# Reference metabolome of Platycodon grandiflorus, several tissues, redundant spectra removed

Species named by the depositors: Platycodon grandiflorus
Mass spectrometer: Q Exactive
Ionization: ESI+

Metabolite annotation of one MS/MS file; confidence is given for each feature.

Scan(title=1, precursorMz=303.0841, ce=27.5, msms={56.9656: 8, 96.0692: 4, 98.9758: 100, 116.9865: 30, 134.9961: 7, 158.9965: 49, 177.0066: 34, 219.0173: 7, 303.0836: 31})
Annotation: Unknown.

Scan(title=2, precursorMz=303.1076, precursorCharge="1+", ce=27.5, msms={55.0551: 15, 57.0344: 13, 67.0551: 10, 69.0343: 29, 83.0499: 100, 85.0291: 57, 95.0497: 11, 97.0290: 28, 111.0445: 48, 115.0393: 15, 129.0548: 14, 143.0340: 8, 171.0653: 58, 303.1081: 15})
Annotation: Tentative composition C13H19O8+.
Annotated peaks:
- 303.1081 precursor
- 171.0653 C8H11O4+ (C5H8O4 lost)
- 143.0340 C6H7O4+ (C7H12O4 lost)
- 129.0548 C6H9O3+ (C7H10O5 lost)
- 115.0393 C5H7O3+ (C8H12O5 lost)
- 111.0445 C6H7O2+ (C7H12O6 lost)
- 97.0290 C5H5O2+
- 95.0497 C6H7O+
- 85.0291 C4H5O2+
- 83.0499 C5H7O+
- 69.0343 C4H5O+
- 67.0551 C5H7+
- 57.0344 C3H5O+
- 55.0551 C4H7+

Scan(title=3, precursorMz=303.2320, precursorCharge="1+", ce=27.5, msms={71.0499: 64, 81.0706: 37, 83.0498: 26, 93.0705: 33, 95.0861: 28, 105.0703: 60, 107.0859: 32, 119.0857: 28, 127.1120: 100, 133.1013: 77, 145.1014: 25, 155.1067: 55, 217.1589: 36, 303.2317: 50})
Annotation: Ion formula C20H31O2+; adduct and structure open.
Annotated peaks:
- 303.2317 precursor
- 217.1589 C15H21O+ (C5H10O lost)
- 155.1067 C9H15O2+ (C11H16 lost)
- 145.1014 C11H13+ (C9H18O2 lost)
- 133.1013 C10H13+ (C10H18O2 lost)
- 127.1120 C8H15O+ (C12H16O lost)
- 119.0857 C9H11+ (C11H20O2 lost)
- 107.0859 C8H11+ (C12H20O2 lost)
- 105.0703 C8H9+ (C12H22O2 lost)
- 95.0861 C7H11+
- 93.0705 C7H9+
- 83.0498 C5H7O+
- 81.0706 C6H9+
- 71.0499 C4H7O+

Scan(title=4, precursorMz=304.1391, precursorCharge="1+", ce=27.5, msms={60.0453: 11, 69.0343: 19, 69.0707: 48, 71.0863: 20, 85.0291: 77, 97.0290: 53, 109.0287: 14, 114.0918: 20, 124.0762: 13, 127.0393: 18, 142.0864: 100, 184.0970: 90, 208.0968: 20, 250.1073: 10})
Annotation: Ion formula C13H22NO7+; adduct and structure open.
Annotated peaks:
- 250.1073 C13H16NO4+ (3 H2O lost)
- 208.0968 C11H14NO3+ (C2H8O4 lost)
- 184.0970 C9H14NO3+ (C4H8O4 lost)
- 142.0864 C7H12NO2+ (C6H10O5 lost)
- 127.0393 C6H7O3+ (C7H15NO4 lost)
- 124.0762 C7H10NO+ (C6H12O6 lost)
- 114.0918 C6H12NO+ (C7H10O6 lost)
- 109.0287 C6H5O2+ (C7H17NO5 lost)
- 97.0290 C5H5O2+
- 85.0291 C4H5O2+
- 71.0863 C5H11+
- 69.0707 C5H9+
- 69.0343 C4H5O+
- 60.0453 C2H6NO+

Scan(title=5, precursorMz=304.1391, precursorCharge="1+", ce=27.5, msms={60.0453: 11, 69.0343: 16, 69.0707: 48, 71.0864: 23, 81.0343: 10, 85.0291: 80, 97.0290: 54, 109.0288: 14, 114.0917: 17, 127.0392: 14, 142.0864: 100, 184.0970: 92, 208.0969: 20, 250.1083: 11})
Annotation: Ion formula C13H22NO7+; adduct and structure open.
Annotated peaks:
- 250.1083 C13H16NO4+ (3 H2O lost)
- 208.0969 C11H14NO3+ (C2H8O4 lost)
- 184.0970 C9H14NO3+ (C4H8O4 lost)
- 142.0864 C7H12NO2+ (C6H10O5 lost)
- 127.0392 C6H7O3+ (C7H15NO4 lost)
- 114.0917 C6H12NO+ (C7H10O6 lost)
- 109.0288 C6H5O2+ (C7H17NO5 lost)
- 97.0290 C5H5O2+
- 85.0291 C4H5O2+
- 81.0343 C5H5O+
- 71.0864 C5H11+
- 69.0707 C5H9+
- 69.0343 C4H5O+
- 60.0453 C2H6NO+

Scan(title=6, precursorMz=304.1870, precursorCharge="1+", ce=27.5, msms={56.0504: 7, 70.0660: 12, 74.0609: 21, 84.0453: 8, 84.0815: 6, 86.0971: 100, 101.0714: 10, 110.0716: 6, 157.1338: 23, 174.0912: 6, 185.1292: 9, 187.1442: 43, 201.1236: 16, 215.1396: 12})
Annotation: C13H26N3O5+; most likely C13H25N3O5 as [M+H]+. No structure assigned. Class: Polypeptides.
Candidates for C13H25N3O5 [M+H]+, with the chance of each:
- Ile-Thr-Ala, CCC(C)C(N)C(=O)NC(C(=O)NC(C)C(=O)O)C(C)O: 0.45
- Leu-Thr-Ala, CC(C)CC(N)C(=O)NC(C(=O)NC(C)C(=O)O)C(C)O: 0.06
- other: 0.49
Annotated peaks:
- 215.1396 C10H19N2O3+ (C3H7NO2 lost)
- 201.1236 C9H17N2O3+ (C4H9NO2 lost)
- 187.1442 C9H19N2O2+ (C4H7NO3 lost)
- 185.1292 C9H17N2O2+ (C4H9NO3 lost)
- 174.0912 C11H12NO+ (C2H14N2O4 lost)
- 157.1338 C8H17N2O+ (C5H9NO4 lost)
- 110.0716 C5H8N3+ (C8H18O5 lost)
- 101.0714 C4H9N2O+
- 86.0971 C5H12N+
- 84.0815 C5H10N+
- 84.0453 C4H6NO+
- 74.0609 C3H8NO+
- 70.0660 C4H8N+
- 56.0504 C3H6N+

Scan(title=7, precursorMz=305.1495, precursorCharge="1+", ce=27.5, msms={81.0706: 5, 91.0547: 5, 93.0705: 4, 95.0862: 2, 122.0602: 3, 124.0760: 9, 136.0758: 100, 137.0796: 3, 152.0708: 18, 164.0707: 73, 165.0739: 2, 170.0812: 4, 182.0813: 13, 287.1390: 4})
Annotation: Ion formula C16H21N2O4+; adduct and structure open. Class: Pyridines and derivatives.
Annotated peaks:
- 182.0813 C9H12NO3+ (C7H9NO lost)
- 164.0707 C9H10NO2+ (C7H11NO2 lost)
- 152.0708 C8H10NO2+ (C8H11NO2 lost)
- 136.0758 C8H10NO+ (C8H11NO3 lost)
- 124.0760 C7H10NO+ (C9H11NO3 lost)
- 91.0547 C7H7+
- 81.0706 C6H9+

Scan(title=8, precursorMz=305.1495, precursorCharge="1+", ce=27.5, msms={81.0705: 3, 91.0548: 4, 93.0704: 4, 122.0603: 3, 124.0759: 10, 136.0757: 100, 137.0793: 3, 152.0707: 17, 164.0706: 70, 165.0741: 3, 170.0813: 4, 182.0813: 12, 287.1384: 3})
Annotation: Ion formula C16H21N2O4+; adduct and structure open. Class: Pyridines and derivatives.
Annotated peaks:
- 182.0813 C9H12NO3+ (C7H9NO lost)
- 170.0813 C8H12NO3+ (C8H9NO lost)
- 164.0706 C9H10NO2+ (C7H11NO2 lost)
- 152.0707 C8H10NO2+ (C8H11NO2 lost)
- 136.0757 C8H10NO+ (C8H11NO3 lost)
- 124.0759 C7H10NO+ (C9H11NO3 lost)
- 93.0704 C7H9+
- 91.0548 C7H7+

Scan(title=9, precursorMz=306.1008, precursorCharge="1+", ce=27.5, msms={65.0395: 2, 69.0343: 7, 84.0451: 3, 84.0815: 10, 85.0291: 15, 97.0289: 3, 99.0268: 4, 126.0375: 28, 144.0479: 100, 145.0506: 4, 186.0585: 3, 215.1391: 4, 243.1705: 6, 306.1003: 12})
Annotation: C12H20NO6S+; most likely C12H19NO6S as [M+H]+. No structure assigned.
Candidates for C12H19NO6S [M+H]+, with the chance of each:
- Cc1ncsc1CCOC1OC(CO)C(O)C(O)C1O (in silico): 0.21
- Cc1csc(CCOC2OC(CO)C(O)C(O)C2O)n1: 0.03
- other: 0.76
Annotated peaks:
- 306.1003 precursor
- 144.0479 C6H10NOS+ (C6H10O5 lost)
- 126.0375 C6H8NS+ (C6H12O6 lost)
- 85.0291 C4H5O2+
- 84.0815 C5H10N+
- 69.0343 C4H5O+

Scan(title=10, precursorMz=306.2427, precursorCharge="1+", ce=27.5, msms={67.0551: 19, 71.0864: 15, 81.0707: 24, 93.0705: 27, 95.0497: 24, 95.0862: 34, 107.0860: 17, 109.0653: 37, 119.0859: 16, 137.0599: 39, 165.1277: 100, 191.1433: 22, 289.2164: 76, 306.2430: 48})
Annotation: Tentative composition C19H32NO2+.
Annotated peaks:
- 306.2430 precursor
- 289.2164 C19H29O2+ (NH3 lost)
- 191.1433 C13H19O+ (C6H13NO lost)
- 165.1277 C11H17O+ (C8H15NO lost)
- 137.0599 C8H9O2+ (C11H23N lost)
- 119.0859 C9H11+ (C10H21NO2 lost)
- 109.0653 C7H9O+ (C12H23NO lost)
- 107.0860 C8H11+ (C11H21NO2 lost)
- 95.0862 C7H11+
- 95.0497 C6H7O+
- 93.0705 C7H9+
- 81.0707 C6H9+
- 71.0864 C5H11+
- 67.0551 C5H7+

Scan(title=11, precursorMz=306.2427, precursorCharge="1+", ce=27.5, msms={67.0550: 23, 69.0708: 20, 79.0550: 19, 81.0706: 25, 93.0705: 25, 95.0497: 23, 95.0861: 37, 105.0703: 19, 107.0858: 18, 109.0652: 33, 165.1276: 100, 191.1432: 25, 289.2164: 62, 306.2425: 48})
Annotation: Tentative composition C19H32NO2+.
Annotated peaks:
- 306.2425 precursor
- 289.2164 C19H29O2+ (NH3 lost)
- 191.1432 C13H19O+ (C6H13NO lost)
- 165.1276 C11H17O+ (C8H15NO lost)
- 109.0652 C7H9O+ (C12H23NO lost)
- 107.0858 C8H11+ (C11H21NO2 lost)
- 105.0703 C8H9+
- 95.0861 C7H11+
- 95.0497 C6H7O+
- 93.0705 C7H9+
- 81.0706 C6H9+
- 79.0550 C6H7+
- 69.0708 C5H9+
- 67.0550 C5H7+

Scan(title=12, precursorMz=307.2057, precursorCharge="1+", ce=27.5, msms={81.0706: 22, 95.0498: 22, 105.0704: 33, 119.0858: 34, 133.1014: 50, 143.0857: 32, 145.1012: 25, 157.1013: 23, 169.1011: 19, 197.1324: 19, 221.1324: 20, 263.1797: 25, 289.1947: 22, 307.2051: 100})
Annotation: Tentative composition C22H27O+.
Annotated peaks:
- 307.2051 precursor
- 263.1797 C20H23+ (C2H4O lost)
- 221.1324 C17H17+ (C5H10O lost)
- 197.1324 C15H17+ (C7H10O lost)
- 169.1011 C13H13+ (C9H14O lost)
- 157.1013 C12H13+ (C10H14O lost)
- 145.1012 C11H13+ (C11H14O lost)
- 143.0857 C11H11+ (C11H16O lost)
- 133.1014 C10H13+ (C12H14O lost)
- 119.0858 C9H11+ (C13H16O lost)
- 105.0704 C8H9+
- 95.0498 C6H7O+
- 81.0706 C6H9+

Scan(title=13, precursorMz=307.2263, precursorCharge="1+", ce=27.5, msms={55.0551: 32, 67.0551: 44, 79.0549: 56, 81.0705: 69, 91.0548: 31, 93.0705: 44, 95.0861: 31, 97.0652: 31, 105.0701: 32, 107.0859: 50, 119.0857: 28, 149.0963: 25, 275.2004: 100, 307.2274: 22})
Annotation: Ion formula C19H31O3+; adduct and structure open.
Annotated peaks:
- 307.2274 precursor
- 275.2004 C18H27O2+ (CH4O lost)
- 149.0963 C10H13O+ (C9H18O2 lost)
- 119.0857 C9H11+ (C10H20O3 lost)
- 107.0859 C8H11+
- 105.0701 C8H9+
- 97.0652 C6H9O+
- 95.0861 C7H11+
- 93.0705 C7H9+
- 91.0548 C7H7+
- 81.0705 C6H9+
- 79.0549 C6H7+
- 67.0551 C5H7+
- 55.0551 C4H7+

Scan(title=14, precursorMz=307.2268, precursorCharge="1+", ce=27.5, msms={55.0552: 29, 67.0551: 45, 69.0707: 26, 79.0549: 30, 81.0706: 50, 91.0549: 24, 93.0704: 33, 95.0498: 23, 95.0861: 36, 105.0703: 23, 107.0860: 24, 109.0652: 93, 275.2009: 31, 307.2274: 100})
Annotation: Ion formula C19H31O3+; adduct and structure open.
Annotated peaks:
- 307.2274 precursor
- 275.2009 C18H27O2+ (CH4O lost)
- 109.0652 C7H9O+ (C12H22O2 lost)
- 107.0860 C8H11+
- 105.0703 C8H9+
- 95.0861 C7H11+
- 95.0498 C6H7O+
- 93.0704 C7H9+
- 91.0549 C7H7+
- 81.0706 C6H9+
- 79.0549 C6H7+
- 69.0707 C5H9+
- 67.0551 C5H7+
- 55.0552 C4H7+

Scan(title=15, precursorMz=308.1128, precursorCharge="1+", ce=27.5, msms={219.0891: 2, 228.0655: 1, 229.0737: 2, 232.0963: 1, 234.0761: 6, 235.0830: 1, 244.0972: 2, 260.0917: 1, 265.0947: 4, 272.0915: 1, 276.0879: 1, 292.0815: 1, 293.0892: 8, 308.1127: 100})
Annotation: C15H18NO6+; most likely C15H17NO6 as [M+H]+. No structure assigned.
Annotated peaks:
- 308.1127 precursor
- 293.0892 C14H15NO6+•
- 292.0815 C14H14NO6+ (CH4 lost)
- 276.0879 C14H14NO5+ (CH4O lost)
- 272.0915 C15H14NO4+ (2 H2O lost)
- 265.0947 C13H15NO5+•
- 260.0917 C14H14NO4+ (CH4O2 lost)
- 244.0972 C14H14NO3+ (CH2O2 + H2O lost)
- 234.0761 C12H12NO4+ (C3H6O2 lost)
- 229.0737 C13H11NO3+•
- 228.0655 C13H10NO3+ (C2H8O3 lost)
- 219.0891 C12H13NO3+•

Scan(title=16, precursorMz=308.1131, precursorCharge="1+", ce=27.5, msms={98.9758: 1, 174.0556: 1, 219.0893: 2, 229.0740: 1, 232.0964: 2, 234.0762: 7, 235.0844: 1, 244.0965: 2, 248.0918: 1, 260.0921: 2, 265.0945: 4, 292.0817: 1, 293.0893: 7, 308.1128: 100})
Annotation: C15H18NO6+; most likely C15H17NO6 as [M+H]+. No structure assigned.
Annotated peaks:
- 308.1128 precursor
- 293.0893 C14H15NO6+•
- 292.0817 C14H14NO6+ (CH4 lost)
- 265.0945 C13H15NO5+•
- 260.0921 C14H14NO4+ (CH4O2 lost)
- 248.0918 C13H14NO4+ (C2H4O2 lost)
- 244.0965 C14H14NO3+ (CH2O2 + H2O lost)
- 235.0844 C12H13NO4+•
- 234.0762 C12H12NO4+ (C3H6O2 lost)
- 229.0740 C13H11NO3+•
- 219.0893 C12H13NO3+•
- 174.0556 C10H8NO2+ (C5H10O4 lost)

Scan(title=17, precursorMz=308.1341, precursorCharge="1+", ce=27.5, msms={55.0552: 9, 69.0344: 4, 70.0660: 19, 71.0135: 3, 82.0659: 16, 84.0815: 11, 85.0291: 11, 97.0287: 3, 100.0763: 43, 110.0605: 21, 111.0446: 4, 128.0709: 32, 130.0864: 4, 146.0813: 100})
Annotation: C12H22NO8+; most likely C12H21NO8 as [M+H]+. No structure assigned.
Annotated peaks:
- 146.0813 C6H12NO3+ (C6H10O5 lost)
- 130.0864 C6H12NO2+ (C6H10O6 lost)
- 128.0709 C6H10NO2+ (C6H12O6 lost)
- 111.0446 C6H7O2+ (C6H15NO6 lost)
- 110.0605 C6H8NO+ (C6H14O7 lost)
- 100.0763 C5H10NO+
- 85.0291 C4H5O2+
- 84.0815 C5H10N+
- 82.0659 C5H8N+
- 70.0660 C4H8N+
- 69.0344 C4H5O+
- 55.0552 C4H7+

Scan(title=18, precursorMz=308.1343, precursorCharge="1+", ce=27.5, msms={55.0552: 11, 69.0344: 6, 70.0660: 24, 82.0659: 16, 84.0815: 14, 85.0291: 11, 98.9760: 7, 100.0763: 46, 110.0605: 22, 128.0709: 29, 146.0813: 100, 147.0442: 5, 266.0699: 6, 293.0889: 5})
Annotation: C12H22NO8+; most likely C12H21NO8 as [M+H]+. No structure assigned.
Annotated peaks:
- 147.0442 C9H7O2+ (C3H15NO6 lost)
- 146.0813 C6H12NO3+ (C6H10O5 lost)
- 128.0709 C6H10NO2+ (C6H12O6 lost)
- 110.0605 C6H8NO+ (C6H14O7 lost)
- 100.0763 C5H10NO+
- 85.0291 C4H5O2+
- 84.0815 C5H10N+
- 82.0659 C5H8N+
- 70.0660 C4H8N+
- 69.0344 C4H5O+
- 55.0552 C4H7+

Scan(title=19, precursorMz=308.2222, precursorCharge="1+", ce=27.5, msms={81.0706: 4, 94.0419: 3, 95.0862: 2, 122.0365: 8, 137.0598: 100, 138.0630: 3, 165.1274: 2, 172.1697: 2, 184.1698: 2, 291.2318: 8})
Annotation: C18H29NO3, seen as [M+H]+. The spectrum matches Dihydrocapsaicin, COc1cc(CNC(=O)CCCCCCC(C)C)ccc1O (MSI level 2). Ambiguous: n-vanillyldecanamide (CCCCCCCCCC(=O)NCc1ccc(O)c(OC)c1) fits too. Class: Benzenoids / Phenols.
Annotated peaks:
- 184.1698 C11H22NO+ (C7H8O2 lost)
- 172.1697 C10H22NO+ (C8H8O2 lost)
- 137.0598 C8H9O2+ (C10H21NO lost)
- 81.0706 C6H9+

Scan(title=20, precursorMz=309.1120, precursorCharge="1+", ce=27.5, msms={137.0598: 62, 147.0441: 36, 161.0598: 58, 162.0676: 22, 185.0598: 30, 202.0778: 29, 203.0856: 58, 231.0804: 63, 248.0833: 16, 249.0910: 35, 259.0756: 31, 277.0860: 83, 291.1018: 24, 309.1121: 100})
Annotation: Tentative composition C19H17O4+.
Annotated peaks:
- 309.1121 precursor
- 291.1018 C19H15O3+ (H2O lost)
- 277.0860 C18H13O3+ (CH4O lost)
- 259.0756 C18H11O2+ (CH6O2 lost)
- 249.0910 C17H13O2+ (C2H4O2 lost)
- 248.0833 C17H12O2+•
- 231.0804 C17H11O+ (C2H6O3 lost)
- 203.0856 C16H11+ (C3H6O4 lost)
- 202.0778 C16H10+•
- 185.0598 C12H9O2+ (C7H8O2 lost)
- 162.0676 C10H10O2+•
- 161.0598 C10H9O2+ (C9H8O2 lost)
- 147.0441 C9H7O2+ (C10H10O2 lost)
- 137.0598 C8H9O2+ (C11H8O2 lost)
